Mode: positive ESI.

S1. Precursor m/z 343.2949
98.974 92
238.813 80
240.231 999 C15H30NO+ loss of C4H9NO2
241.234 199
300.250 78
303.148 96
311.688 92
317.200 98
341.161 88
343.292 108
-> Ion formula C19H39N2O3+; adduct and structure open. Class: Carboxylic acids and derivatives. RT = 6.2 min

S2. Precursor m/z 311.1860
111.046 176 C6H7O2+
153.054 258 C8H9O3+ loss of C9H18O2
181.122 190 C11H17O2+ loss of C6H10O3
191.106 190 C12H15O2+ loss of C5H12O3
209.118 779 C12H17O3+ loss of C5H10O2
237.112 999 C13H17O4+ loss of C4H10O
255.122 624 C13H19O5+ loss of C4H8
293.174 276 C17H25O4+ loss of H2O
309.171 180
311.183 491 C17H27O5+ (precursor)
-> Best ion formula, uncertain: C17H27O5+. RT = 6.0 min

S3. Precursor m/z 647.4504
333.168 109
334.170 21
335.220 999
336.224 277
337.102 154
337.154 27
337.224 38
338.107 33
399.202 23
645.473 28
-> Ion formula C36H64NaO8+; adduct and structure open. RT = 9.4 min

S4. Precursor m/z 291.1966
133.064 313 C9H9O+ loss of C9H18O2
134.068 36
161.059 999 C10H9O2+ loss of C8H18O
162.062 140
163.070 54
179.070 386 C10H11O3+ loss of C8H16
180.076 57
255.074 29
289.208 37
289.236 38
-> Neutral formula C18H26O3 ([M+H]+); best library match Octinoxate, SMILES CCCCC(CC)COC(=O)C=Cc1ccc(OC)cc1. Isomers are not excluded. RT = 9.1 min

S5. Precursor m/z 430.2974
157.106 250
187.146 130
199.145 126
209.131 200 C16H17+
225.163 112 C17H21+
337.251 619 C24H33O+ loss of C2H7NO3
338.252 198
412.284 999 C26H38NO3+ loss of H2O
413.284 328
430.297 356 C26H40NO4+ (precursor)
-> Ion formula C26H40NO4+; adduct and structure open. RT = 5.6 min

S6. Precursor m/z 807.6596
63.994 26
124.998 76 C4HN2O3+
168.083 32
184.073 999 C5H15NO4P+
185.073 65
186.075 48
266.141 29
516.325 50
517.341 41
807.659 525
-> Ion formula C44H92N2O8P+; adduct and structure open. RT = 9.6 min

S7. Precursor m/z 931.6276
319.242 64 C24H31+
337.253 243 C24H33O+
338.255 60
412.285 999 C26H38NO3+
413.288 287
430.294 320 C26H40NO4+
431.299 88
448.304 62
466.316 320 C26H44NO6+
931.626 190 C52H87N2O12+ (precursor)
-> Ion formula C52H87N2O12+; adduct and structure open. RT = 5.6 min

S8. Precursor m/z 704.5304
184.074 173
252.267 169
258.249 172
270.279 294 C17H36NO+
271.284 103
510.487 498 C32H64NO3+ loss of C6H10O7
511.492 144
528.499 999 C32H66NO4+ loss of C6H8O6
529.501 358
704.532 266 C38H74NO10+ (precursor)
-> Likely formula C38H73NO10 ([M+H]+, ion C38H74NO10+). Class: Sphingolipids. RT = 10.2 min.
Possible structures for C38H73NO10 [M+H]+ (probability): Alpha-Galactouronosylceramide II, CCCCCCCCCCCCCCCC(O)C(COC1OC(C(=O)O)C(O)C(O)C1O)NC(=O)C(O)CCCCCCCCCCCC: 0.48; CCCCCCCCCCCCCCC(O)C(COC1OC(C(=O)O)C(O)C(O)C1O)NC(=O)C(O)CCCCCCCCCCCCC (in silico): 0.05; other: 0.47

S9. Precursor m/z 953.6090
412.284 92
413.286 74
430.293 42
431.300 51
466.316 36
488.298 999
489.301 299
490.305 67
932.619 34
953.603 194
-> Ion formula C52H86N2NaO12+; adduct and structure open. RT = 5.6 min

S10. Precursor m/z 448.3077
145.100 119
199.149 149 C15H19+
209.134 95 C16H17+
319.241 175 C24H31+ loss of C2H11NO5
337.252 349 C24H33O+ loss of C2H9NO4
338.257 165
412.284 999 C26H38NO3+ loss of 2 H2O
413.287 347
430.295 352 C26H40NO4+ loss of H2O
431.298 101
-> Ion formula C26H42NO5+; adduct and structure open. RT = 5.6 min

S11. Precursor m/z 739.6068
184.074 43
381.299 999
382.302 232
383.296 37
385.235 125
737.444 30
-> Ion formula C42H84NaO8+; adduct and structure open. RT = 9.9 min

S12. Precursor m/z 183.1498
156.138 999 C9H18NO+ loss of HCN
157.141 75
163.017 59
183.149 164 C10H19N2O+ (precursor)
-> Likely formula C10H18N2O ([M+H]+, ion C10H19N2O+). RT = 4.2 min

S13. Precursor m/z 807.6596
124.999 174
184.073 999 C5H15NO4P+
185.076 81
186.071 77
339.060 73
403.281 60
425.222 56
585.395 108
701.368 76
807.656 374 C44H92N2O8P+ (precursor)
-> Ion formula C44H92N2O8P+; adduct and structure open. Class: Glycerophospholipids. RT = 8.5 min

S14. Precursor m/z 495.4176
167.068 29
237.221 47
238.230 24
257.186 27
259.203 999 C16H28NaO+
260.207 238
261.210 30
262.178 27
277.215 101
493.276 45
-> Ion formula C32H56NaO2+; adduct and structure open. RT = 9.0 min

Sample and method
Source: Tunicata
MS platform: Bruker Maxis qTOF
Study design: Extracts of South African tunicates were profiled by LC-MS/MS for molecular networking. The runs are individual collected specimens with no designed comparison.
Preparation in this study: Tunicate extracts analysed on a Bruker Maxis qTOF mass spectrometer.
Method: Bruker Maxis qTOF
Setting: South Africa marine collection
Material: tunicate extract
Data set: South African Tunicate Collection
MassIVE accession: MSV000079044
